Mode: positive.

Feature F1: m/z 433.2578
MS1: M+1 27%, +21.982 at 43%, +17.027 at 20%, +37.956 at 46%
Minor (≤ 15 %) | 147.0441	215.1794 [C16H23+]	233.1901 [C16H25O+]	394.9135	415.2483 [C25H35O5+ (H2O lost)]
Major (> 15 %) | 251.2005 [C16H27O2+ (C9H10O4 lost)]	269.2109 [C16H29O3+ (C9H8O3 lost)]
-> Composition C25H37O6+; not identified further. It comes off at 4938 s. Energy setting: 35.

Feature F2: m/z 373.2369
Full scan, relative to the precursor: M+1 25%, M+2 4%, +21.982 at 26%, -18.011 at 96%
Minor (≤ 15 %) | 149.0962 [C10H13O+]	151.0755 [C9H11O2+]	191.1067 [C12H15O2+ (C11H18O2 lost)]	205.1227	219.1015 [C13H15O3+ (C10H18O lost)]	257.1532	258.0786	259.1328 [C16H19O3+ (C7H14O lost)]	271.1691 [C18H23O2+ (C5H10O2 lost)]	289.1808	291.1951 [C18H27O3+ (C5H6O lost)]	299.1644 [C19H23O3+ (C4H10O lost)]
Major (> 15 %) | 235.1693 [C15H23O2+ (C8H10O2 lost)]	255.1744 [C18H23O+ (C5H10O3 lost)]	259.1694 [C17H23O2+ (C6H10O2 lost)]	273.1491 [C17H21O3+ (C6H12O lost)]	273.1849 [C18H25O2+ (C5H8O2 lost)]	317.1748 [C19H25O4+ (C4H8 lost)]	337.2167 [C23H29O2+ (2 H2O lost)]	355.2271 [C23H31O3+ (H2O lost)]
-> Composition C23H33O4+; not identified further. It comes off at 4956 s. Energy setting: 35.

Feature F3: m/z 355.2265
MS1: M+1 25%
Minor (≤ 15 %) | 150.0993	151.0752	191.1066 [C12H15O2+ (C11H16O lost)]	205.1222 [C13H17O2+ (C10H14O lost)]	231.1378	255.1741	258.1568	271.1692	281.1536	299.1642 [C19H23O3+ (C4H8 lost)]	337.2162 [C23H29O2+ (H2O lost)]	338.2195
Major (> 15 %) | 149.0960 [C10H13O+]	257.1533 [C17H21O2+ (C6H10O lost)]
-> Composition C23H31O3+; not identified further. Co-elutes with F2, which gives this ion as a fragment: possibly formed in the source. It comes off at 4959 s. Energy setting: 35.

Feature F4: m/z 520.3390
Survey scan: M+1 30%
Minor (≤ 15 %) | 185.0763	337.2718	517.7186
Major (> 15 %) | 184.0730 [C5H15NO4P+]	502.3291 [C26H49NO6P+ (H2O lost)]	503.3326
-> Ion C26H51NO7P+, likely [M+H]+ of C26H50NO7P; structure open. Class: Glycerophospholipids. It comes off at 4971 s. Energy setting: 35.

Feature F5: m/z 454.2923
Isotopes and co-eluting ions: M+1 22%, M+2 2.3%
Minor (≤ 15 %) | 291.1932	314.2771	393.2403 [C19H38O6P+ (C2H7NO lost)]	438.2885
Major (> 15 %) | 313.2737 [C19H37O3+ (C2H8NO4P lost)]	436.2819 [C21H43NO6P+ (H2O lost)]	437.2859
-> lysophosphatidylethanolamine; LPE 16:0; C21H44NO7P; [M+H]+. The spectrum gives chain length, not branching or attachment site. It comes off at 5017 s. Energy setting: 35.

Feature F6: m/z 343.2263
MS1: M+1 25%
Minor (≤ 15 %) | 102.8772	160.1243	163.0753 [C10H11O2+ (C12H20O lost)]	200.1671	207.1741 [C14H23O+ (C8H8O2 lost)]	221.9399	227.1427 [C16H19O+ (C6H12O2 lost)]	243.1377 [C16H19O2+ (C6H12O lost)]	243.1742 [C17H23O+ (C5H8O2 lost)]	244.1466	245.1168	248.2462	259.1326 [C16H19O3+ (C6H12 lost)]	261.1846 [C17H25O2+ (C5H6O lost)]	269.1535 [C18H21O2+ (C4H10O lost)]	273.1485	287.1646 [C18H23O3+ (C4H8 lost)]	325.2169 [C22H29O2+ (H2O lost)]	325.2563
Major (> 15 %) | 149.1326 [C11H17+ (C11H14O3 lost)]	177.0910 [C11H13O2+ (C11H18O lost)]	245.1534 [C16H21O2+ (C6H10O lost)]	324.2430
-> Composition C22H31O3+; not identified further. It comes off at 5038 s. Energy setting: 35.

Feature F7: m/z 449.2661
Minor (≤ 15 %) | 313.2734 [C19H37O3+ (C3H5O4P lost)]	425.2924	431.2572 [C22H40O6P+ (H2O lost)]
Major (> 15 %) | 337.2742 [C21H37O3+ (CH5O4P lost)]
-> Ion C22H42O7P+, likely [M+H]+ of C22H41O7P; structure open. Class: Glycerophospholipids. It comes off at 5045 s. Energy setting: 35.
Candidates for C22H41O7P [M+H]+, with the chance of each: CCCCCC=CCC=CCCCCCCCC(=O)OCC(O)COP(=O)(O)OC, p=0.51; CCCCCC=CCC=CCCCCCCCC(=O)OC(CO)COP(=O)(O)OC (in silico), p=0.06; none of these, p=0.43

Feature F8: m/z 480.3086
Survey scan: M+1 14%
Major (> 15 %) | 339.2898 [C21H39O3+ (C2H8NO4P lost)]
-> Composition C23H47NO7P+; not identified further. Class: Glycerophospholipids. It comes off at 5074 s. Energy setting: 35.

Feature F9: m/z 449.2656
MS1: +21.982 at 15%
Minor (≤ 15 %) | 313.2740 [C19H37O3+ (C3H5O4P lost)]	394.9308	431.2576 [C22H40O6P+ (H2O lost)]
Major (> 15 %) | 337.2743 [C21H37O3+ (CH5O4P lost)]
-> Ion C22H42O7P+, likely [M+H]+ of C22H41O7P; structure open. Class: Glycerophospholipids. It comes off at 5096 s. Energy setting: 35.
Candidates for C22H41O7P [M+H]+, with the chance of each: CCCCCC=CCC=CCCCCCCCC(=O)OCC(O)COP(=O)(O)OC, p=0.51; CCCCCC=CCC=CCCCCCCCC(=O)OC(CO)COP(=O)(O)OC (in silico), p=0.06; none of these, p=0.43

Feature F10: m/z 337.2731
Minor (≤ 15 %) | 82.0428	88.9723	88.9772	111.8422	111.8450	133.8494	147.0815	147.1093	147.1169 [C11H15+ (C10H22O3 lost)]	154.8065	189.1645 [C14H21+ (C7H16O3 lost)]	195.1335	243.2099 [C18H27+ (C3H10O3 lost)]	245.2043	261.2213 [C18H29O+ (C3H8O2 lost)]	288.2140	288.2615	319.2066	331.9863
Major (> 15 %) | 245.2263 [C18H29+ (C3H8O3 lost)]	263.2371 [C18H31O+ (C3H6O2 lost)]
-> Composition C21H37O3+; not identified further. Class: Fatty Acyls. It comes off at 5103 s. Energy setting: 35.

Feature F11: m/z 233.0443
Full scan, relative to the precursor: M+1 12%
Minor (≤ 15 %) | 189.0546 [C11H9O3+ (CO2 lost)]	205.0495 [C11H9O4+ (CO lost)]
Major (> 15 %) | 173.0232	218.0209 [C11H6O5+•]	233.0443 [precursor]
-> Composition C12H9O5+; not identified further. Class: Coumarins and derivatives. It comes off at 5150 s. Energy setting: 35.

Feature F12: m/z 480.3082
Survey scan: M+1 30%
Minor (≤ 15 %) | 419.2572 [C21H40O6P+ (C2H7NO lost)]
Major (> 15 %) | 339.2898 [C21H39O3+ (C2H8NO4P lost)]	462.2996 [C23H45NO6P+ (H2O lost)]
-> Lipid: LPE 18:1 (C23H46NO7P, [M+H]+). The chain is known only by its carbons and double bonds. It comes off at 5174 s. Energy setting: 35.

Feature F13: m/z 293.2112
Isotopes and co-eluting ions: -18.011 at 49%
Minor (≤ 15 %) | 201.1638	203.1434	229.1960 [C17H25+ (CH2O2 + H2O lost)]	235.1692	239.1794	247.2057	257.1900 [C18H25O+ (2 H2O lost)]
Major (> 15 %) | 219.1744 [C15H23O+ (C3H6O2 lost)]	275.2007 [C18H27O2+ (H2O lost)]
-> Composition C18H29O3+; not identified further. It comes off at 5195 s. Energy setting: 35.

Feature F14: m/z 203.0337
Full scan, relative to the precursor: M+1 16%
Minor (≤ 15 %) | 131.0490 [C9H7O+ (C2O3 lost)]
Major (> 15 %) | 147.0439 [C9H7O2+ (C2O2 lost)]	159.0439 [C10H7O2+ (CO2 lost)]	175.0389 [C10H7O3+ (CO lost)]	203.0336 [precursor]
-> Composition C11H7O4+; not identified further. Class: Coumarins and derivatives. It comes off at 5201 s. Energy setting: 35.

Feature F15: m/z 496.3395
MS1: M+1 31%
Minor (≤ 15 %) | 394.9065	450.5048	460.7227
Major (> 15 %) | 184.0734 [C5H15NO4P+]	478.3303 [C24H49NO6P+ (H2O lost)]
-> Composition C24H51NO7P+; not identified further. Class: Glycerophospholipids. It comes off at 5206 s. Energy setting: 35.

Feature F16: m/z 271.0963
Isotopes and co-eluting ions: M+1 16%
Major (> 15 %) | 203.0337 [C11H7O4+ (C5H8 lost)]	204.0373
-> Composition C16H15O4+; not identified further. Class: Coumarins and derivatives. It comes off at 5209 s. Energy setting: 35.
Candidates for C16H14O4 [M+H]+, with the chance of each: Imperatorin, CC(C)=CCOc1c2occc2cc2ccc(=O)oc12, p=0.19; isoimperatorin, CC(C)=CCOc1c2ccoc2cc2oc(=O)ccc12, p=0.11; none of these, p=0.70

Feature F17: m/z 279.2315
Minor (≤ 15 %) | 137.1325 [C10H17+ (C8H14O2 lost)]	147.1170 [C11H15+ (C7H16O2 lost)]	159.1168	161.1324 [C12H17+ (C6H14O2 lost)]	163.1119 [C11H15O+ (C7H16O lost)]	163.1482 [C12H19+ (C6H12O2 lost)]	193.0166	201.1642 [C15H21+ (C3H10O2 lost)]	203.1795	219.2109 [C16H27+ (C2H4O2 lost)]	221.1897	235.0634	237.1845 [C15H25O2+ (C3H6 lost)]
Major (> 15 %) | 151.1481 [C11H19+ (C7H12O2 lost)]	165.1271 [C11H17O+ (C7H14O lost)]	173.1325	177.1274 [C12H17O+ (C6H14O lost)]	177.1637 [C13H21+ (C5H10O2 lost)]	179.1432 [C12H19O+ (C6H12O lost)]	181.1223 [C11H17O2+ (C7H14 lost)]	187.1482	191.1431 [C13H19O+ (C5H12O lost)]	195.1380 [C12H19O2+ (C6H12 lost)]	205.1586 [C14H21O+ (C4H10O lost)]	209.1536 [C13H21O2+ (C5H10 lost)]	223.1693 [C14H23O2+ (C4H8 lost)]	243.2108 [C18H27+ (2 H2O lost)]	261.2213 [C18H29O+ (H2O lost)]
-> Level 3: C18H30O2 | [M+H]+ | FA 18:3 or isomer. The chain is known only by its carbons and double bonds. (fatty acid). It comes off at 5272 s. Energy setting: 35.

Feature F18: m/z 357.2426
Minor (≤ 15 %) | 149.1322	151.0754 [C9H11O2+]	163.8713	189.0911	205.1219 [C13H17O2+ (C10H16O lost)]	205.1591	207.1749 [C14H23O+ (C9H10O2 lost)]	221.1175 [C13H17O3+ (C10H16 lost)]	229.1222	233.1170 [C14H17O3+ (C9H16 lost)]	239.1438 [C17H19O+ (C6H14O2 lost)]	241.1587 [C17H21O+ (C6H12O2 lost)]	257.1545 [C17H21O2+ (C6H12O lost)]	259.1331	268.9960	273.1824	283.1689 [C19H23O2+ (C4H10O lost)]	287.1638 [C18H23O3+ (C5H10 lost)]	301.1803 [C19H25O3+ (C4H8 lost)]	323.1953	338.2243	339.2622
Major (> 15 %) | 191.1069 [C12H15O2+ (C11H18O lost)]	257.1902 [C18H25O+ (C5H8O2 lost)]	258.1618 [C17H22O2+•]	259.1694 [C17H23O2+ (C6H10O lost)]	273.1486 [C17H21O3+ (C6H12 lost)]	339.2337
-> Composition C23H33O3+; not identified further. It comes off at 5275 s. Energy setting: 35.

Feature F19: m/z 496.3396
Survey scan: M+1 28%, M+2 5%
Minor (≤ 15 %) | 185.0764
Major (> 15 %) | 184.0730 [C5H15NO4P+]	478.3288 [C24H49NO6P+ (H2O lost)]	479.3321
-> Composition C24H51NO7P+; not identified further. Class: Glycerophospholipids. It comes off at 5340 s. Energy setting: 35.

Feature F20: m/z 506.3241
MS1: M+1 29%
Minor (≤ 15 %) | 291.2689	445.2720	460.7201	479.8490	480.1752
Major (> 15 %) | 365.3055 [C23H41O3+ (C2H8NO4P lost)]	488.3155 [C25H47NO6P+ (H2O lost)]
-> LPE 20:2, C25H48NO7P, [M+H]+; lysophosphatidylethanolamine by its class-specific fragments. Double-bond position and branching are not determined. It comes off at 5345 s. Energy setting: 35.

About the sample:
Listed for the study as a whole: Petroselinum crispum, blank sample
MS platform: LTQ-FT (Thermo Fisher Scientific)
This injection: organism: Petroselinum crispum; tissue: shoot; treatment: cultivation shelf grown; cultivar: Paramount
Project: LC-MS analysis of parsley
